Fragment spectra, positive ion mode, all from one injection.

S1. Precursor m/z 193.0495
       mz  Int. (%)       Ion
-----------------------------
 133.1012         2
 135.0440         2
 147.1169         2
 149.0234        77 C8H5O3+
 178.0779         2
 193.0497       100 precursor
ID: The ion is C10H9O4+. RT = 768 s.
Chance of each structure: 4-[(2-hydroxyethoxy)carbonyl]benzoic acid, O=C(O)c1ccc(C(=O)OCCO)cc1 as [M+H-H2O]+ 0.14; 3,4-dihydro-2,5-benzodioxocine-1,6-dione, O=C1OCCOC(=O)c2ccccc21 as [M+H]+ 0.09; 3,6-dioxabicyclo[6.3.1]dodeca-1(12),8,10-triene-2,7-dione, O=C1OCCOC(=O)c2cccc1c2 as [M+H]+ 0.07; 3,6-dioxabicyclo[6.2.2]dodeca-1(10),8,11-triene-2,7-dione, O=C1OCCOC(=O)c2ccc1cc2 as [M+H]+ 0.05; something else 0.65

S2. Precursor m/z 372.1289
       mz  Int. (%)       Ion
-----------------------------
 117.0546        27 C5H9O3+
 149.0235        10 C8H5O3+
 163.0392       100 C9H7O3+
 193.0492         3
 196.1336         3
 207.0654        33 C11H11O4+
 221.0446        99 C11H9O5+
 239.0547         3
 265.0709        51 C13H13O6+
 283.0815        42 C13H15O7+
ID: Ion C16H22NO9+, likely [M+NH4]+ of C16H18O9; structure open. RT = 754 s

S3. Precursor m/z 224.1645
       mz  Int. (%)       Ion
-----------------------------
 150.0915         3
 152.1072         3
 163.0997         3
 164.1072        19 C10H14NO+
 178.1227         4 C11H16NO+
 180.1385         3
 206.1542        93 C13H20NO+
 224.1648       100 precursor
ID: Ion C13H22NO2+, likely [M+H]+ of C13H21NO2; structure open. RT = 758 s

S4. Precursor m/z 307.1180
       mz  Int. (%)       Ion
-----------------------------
 149.0236        52 C8H5O3+
 150.0269         2
 189.0550        42 C11H9O3+
 190.0582         2
 221.0812         4
 249.0762       100 C13H13O5+
 250.0795         8
 267.0868        63 C13H15O6+
 268.0904         5
 307.1181        26 precursor
ID: Ion formula probably C16H19O6+. RT = 785 s

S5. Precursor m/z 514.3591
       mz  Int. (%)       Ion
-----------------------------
  59.0490        37  C3H7O+
 103.0755        12 C5H11O2+
 117.0917         8 C6H13O2+
 131.0704       100 C6H11O3+
 193.0499         4
 325.6616         4
 514.3615         6 precursor
ID: Ion C24H52NO10+, likely [M+NH4]+ of C24H48O10; structure open. RT = 785 s.
Chance of each structure for C24H48O10 [M+NH4]+: CC(O)COC(C)COC(C)COC(C)COC(C)COC(C)COC(C)COC(C)C(=O)O (in silico) 0.16; CC(O)COC(C)COC(C)COC(C)C(=O)OC(C)COC(C)COC(C)COC(C)CO 0.08; CC(O)COC(C)COC(C)COC(C)COC(C)COC(C)COC(C)COCCC(=O)O 0.04; something else 0.72

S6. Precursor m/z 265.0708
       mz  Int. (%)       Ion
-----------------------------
 117.0547         2
 135.0443         4 C8H7O2+
 149.0235        31 C8H5O3+
 163.0392        46 C9H7O3+
 193.0498         4 C10H9O4+
 207.0655        10 C11H11O4+
 221.0447       100 C11H9O5+
 222.0482         3
 239.0554         2
 265.0709        76 precursor
ID: The ion is C13H13O6+. RT = 769 s

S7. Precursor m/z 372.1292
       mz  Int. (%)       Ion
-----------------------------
 117.0547        29 C5H9O3+
 149.0235        10 C8H5O3+
 163.0392        95 C9H7O3+
 193.0500         3
 207.0655        33 C11H11O4+
 221.0448       100 C11H9O5+
 239.0553         3
 265.0711        50 C13H13O6+
 283.0816        41 C13H15O7+
ID: Ion C16H22NO9+, likely [M+NH4]+ of C16H18O9; structure open. RT = 770 s

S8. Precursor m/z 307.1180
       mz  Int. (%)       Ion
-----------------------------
 149.0235        68 C8H5O3+
 150.0268         4
 189.0548        42 C11H9O3+
 190.0582         4
 221.0810         5 C12H13O4+
 249.0760       100 C13H13O5+
 250.0794        10
 267.0866        62 C13H15O6+
 268.0902         6
 307.1178        26 precursor
ID: Ion formula probably C16H19O6+. RT = 786 s

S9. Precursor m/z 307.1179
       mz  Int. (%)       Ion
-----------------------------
 149.0236        27 C8H5O3+
 189.0549        39 C11H9O3+
 221.0815         3
 249.0762       100 C13H13O5+
 267.0868        63 C13H15O6+
 307.1179        25 precursor
ID: Ion formula probably C16H19O6+. RT = 776 s

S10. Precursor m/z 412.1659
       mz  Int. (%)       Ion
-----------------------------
  91.0541         3 C7H7+ benzyl/tropylium
 107.0490        28 C7H7O+ hydroxybenzyl
 200.0820         5 C11H10N3O+
 261.1024         8 C17H13N2O+ (*c1ncc(-c2ccc(O)cc2)nc1Cc1ccccc1)
 278.1290       100 C17H16N3O+
 279.1331         7
 288.1133        10 C18H14N3O+
 394.1555         2 C25H20N3O2+
 412.1658        30 precursor
ID: C25H21N3O3, seen as [M+H]+. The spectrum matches Coelenteramide, OC(Cc1ccc(O)cc1)=Nc1ncc(-c2ccc(O)cc2)nc1Cc1ccccc1 (MSI level 2). Class: Benzenoids > Benzene and substituted derivatives. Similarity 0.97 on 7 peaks. RT = 774 s

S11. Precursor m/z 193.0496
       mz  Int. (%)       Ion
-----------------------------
 119.0854         2
 133.0647         2
 133.1013         3
 147.1170         3
 149.0235        77 C8H5O3+
 165.1276         2
 175.0755         2
 178.0780         2
 193.0499       100 precursor
ID: The ion is C10H9O4+. RT = 767 s.
Chance of each structure: 4-[(2-hydroxyethoxy)carbonyl]benzoic acid, O=C(O)c1ccc(C(=O)OCCO)cc1 as [M+H-H2O]+ 0.14; 3,4-dihydro-2,5-benzodioxocine-1,6-dione, O=C1OCCOC(=O)c2ccccc21 as [M+H]+ 0.09; 3,6-dioxabicyclo[6.3.1]dodeca-1(12),8,10-triene-2,7-dione, O=C1OCCOC(=O)c2cccc1c2 as [M+H]+ 0.07; 3,6-dioxabicyclo[6.2.2]dodeca-1(10),8,11-triene-2,7-dione, O=C1OCCOC(=O)c2ccc1cc2 as [M+H]+ 0.05; something else 0.65

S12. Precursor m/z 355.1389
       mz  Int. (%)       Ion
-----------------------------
  59.0490         7  C3H7O+
 117.0546        13 C5H9O3+
 149.0234        20 C8H5O3+
 163.0391        62 C9H7O3+
 189.0549         3
 193.0499         2
 207.0653        19 C11H11O4+
 221.0446       100 C11H9O5+
 239.0556         3
 265.0708        24 C13H13O6+
 279.0854         4
 283.0812         5 C13H15O7+
 295.1343         2
ID: Ion C17H23O8+, likely [M+H]+ of C17H22O8; structure open. Likely class: Benzene and substituted derivatives. RT = 762 s

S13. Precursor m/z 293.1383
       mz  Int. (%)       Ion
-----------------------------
 149.0235        41 C8H5O3+
 167.0342         7 C8H7O4+
 189.0549        31 C11H9O3+
 207.0655         3
 235.0966         3
 253.0736         6
 253.1074       100 C13H17O5+
 293.1381        33 precursor
ID: Ion formula probably C16H21O5+. RT = 779 s

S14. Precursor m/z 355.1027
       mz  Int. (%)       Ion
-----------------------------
 109.0647         4
 117.0547        20 C5H9O3+
 133.1013         5 C10H13+
 145.1011         5 C11H13+
 149.0233        16 C8H5O3+
 163.0392        84 C9H7O3+
 166.0868         4
 203.1073         4 C13H15O2+
 207.0654        22 C11H11O4+
 217.1224         4
 221.0446       100 C11H9O5+
 239.1065         4
 253.1234         5
 265.0709        34 C13H13O6+
 267.1002         4
 281.1561         4
 283.0815         7 C13H15O7+
 295.1339         5
 295.1701         6
 309.1845         4
 337.1806         5
ID: Ion C16H19O9+, likely [M+H]+ of C16H18O9; structure open. RT = 771 s

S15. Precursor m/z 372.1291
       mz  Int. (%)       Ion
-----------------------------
 117.0546        28 C5H9O3+
 149.0234        10 C8H5O3+
 163.0392       100 C9H7O3+
 193.0493         3
 207.0654        33 C11H11O4+
 221.0447        98 C11H9O5+
 239.0548         3
 265.0710        52 C13H13O6+
 283.0815        43 C13H15O7+
ID: Ion C16H22NO9+, likely [M+NH4]+ of C16H18O9; structure open. RT = 761 s

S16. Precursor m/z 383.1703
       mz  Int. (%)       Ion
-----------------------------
  59.0489         4  C3H7O+
  95.0492         4  C6H7O+
 107.0862         4  C8H11+
 121.1010         4
 123.0804         4 C8H11O+
 135.0804         4 C9H11O+
 145.1013         4
 147.0808         4 C10H11O+
 149.0234       100 C8H5O3+
 151.0752         5 C9H11O2+
 157.0852         5 C8H13O3+
 159.0805         4 C11H11O+
 161.0963         4 C11H13O+
 167.0340        10 C8H7O4+
 173.0958         4 C12H13O+
 177.0906         4 C11H13O2+
 183.1167         4
 185.0964         4 C13H13O+
 189.0548        55 C11H9O3+
 191.0697         4 C11H11O3+
 203.0711         4 C12H11O3+
 203.1071         4 C13H15O2+
 205.1228         4
 207.0655        51 C11H11O4+
 211.1123         4
 213.0914         4
 217.0852         6 C13H13O3+
 221.0808         6 C12H13O4+
 249.0757        88 C13H13O5+
 253.1071        77 C13H17O5+
 267.0866        61 C13H15O6+
 293.1385        68 C16H21O5+
 307.1180        82 C16H19O6+
 323.1664         5
 337.1821         4
 351.0309         4
ID: Ion C19H27O8+, likely [M+H]+ of C19H26O8; structure open. Likely class: Benzene and substituted derivatives. RT = 776 s

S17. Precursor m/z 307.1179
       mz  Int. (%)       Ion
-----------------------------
 149.0235        28 C8H5O3+
 189.0549        43 C11H9O3+
 221.0813         2
 249.0761       100 C13H13O5+
 267.0867        62 C13H15O6+
 307.1178        26 precursor
ID: Ion formula probably C16H19O6+. RT = 777 s

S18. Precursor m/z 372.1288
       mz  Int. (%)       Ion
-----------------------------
  59.0491         3
 117.0547        30 C5H9O3+
 149.0237         9 C8H5O3+
 163.0393       100 C9H7O3+
 193.0496         4
 196.1336         4
 207.0655        35 C11H11O4+
 221.0448       100 C11H9O5+
 239.0557         3
 265.0712        53 C13H13O6+
 283.0817        42 C13H15O7+
ID: Ion C16H22NO9+, likely [M+NH4]+ of C16H18O9; structure open. RT = 753 s

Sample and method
Source given for the study: environmental samples
MS platform: Q Exactive
Preparation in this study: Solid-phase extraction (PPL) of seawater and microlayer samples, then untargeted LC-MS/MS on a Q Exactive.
Extract: solid-phase extraction (PPL)
Setting: seaspray mesocosm
Material: total organic matter
Title: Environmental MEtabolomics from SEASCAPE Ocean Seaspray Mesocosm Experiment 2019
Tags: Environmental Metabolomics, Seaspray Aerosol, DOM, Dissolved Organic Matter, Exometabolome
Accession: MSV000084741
